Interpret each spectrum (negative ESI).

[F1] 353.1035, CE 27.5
93.0347 23 C6H5O-
117.0348 97 C8H5O-
135.0455 12 C8H7O2-
159.0455 14 C10H7O2-
163.0768 13 C10H11O2-
191.0717 49 C11H11O3-
200.0483 12 C12H8O3-•
201.0558 17 C12H9O3-
205.0865 7 C12H13O3-
211.1127 8
227.0357 10 C13H7O4-
233.0827 11 C13H13O4-
255.0301 13
255.1028 58 C16H15O3- loss of C4H2O3
281.1188 7 C18H17O3- loss of C2O3
297.1133 16 C18H17O4- loss of C2O2
325.1081 15 C19H17O5- loss of CO
353.1034 100 C20H17O6- precursor
Result: Likely formula C20H18O6 ([M-H]-, ion C20H17O6-).

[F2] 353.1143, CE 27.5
59.0138 6 C2H3O2-
67.0301 8 C3H3N2-
72.9931 75 C2HO3-
93.0460 7 C5H5N2-
109.0409 100 C5H5N2O-
133.0409 30 C7H5N2O-
137.0356 7 C6H5N2O2-
143.0615 6 C9H7N2-
145.0659 11 C10H9O-
165.0307 15 C7H5N2O3-
185.0358 7
187.0517 12 C10H7N2O2-
215.0714 17 C13H11O3-
243.0662 31 C14H11O4-
279.1135 17 C17H15N2O2- loss of C2H2O3
291.1162 8
335.1045 15 C19H15N2O4- loss of H2O
353.1190 25
Result: Composition C19H17N2O5-; not identified further.

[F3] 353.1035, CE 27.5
93.0347 9 C6H5O-
117.0348 54 C8H5O-
119.0504 4 C8H7O-
135.0455 3 C8H7O2-
151.0398 4 C8H7O3-
159.0453 4 C10H7O2-
163.0766 16 C10H11O2-
191.0715 6 C11H11O3-
201.0562 5 C12H9O3-
205.0871 5 C12H13O3-
229.0872 7 C14H13O3-
233.0815 5 C13H13O4-
255.0298 4
281.0829 4 C17H13O4- loss of C3H4O2
281.1187 9 C18H17O3- loss of C2O3
309.0779 4 C18H13O5- loss of C2H4O
325.1082 23 C19H17O5- loss of CO
353.1032 100 C20H17O6- precursor
Result: Likely formula C20H18O6 ([M-H]-, ion C20H17O6-).

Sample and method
Study organism: Scutellaria barbata
Mass spectrometer: Q Exactive
Project: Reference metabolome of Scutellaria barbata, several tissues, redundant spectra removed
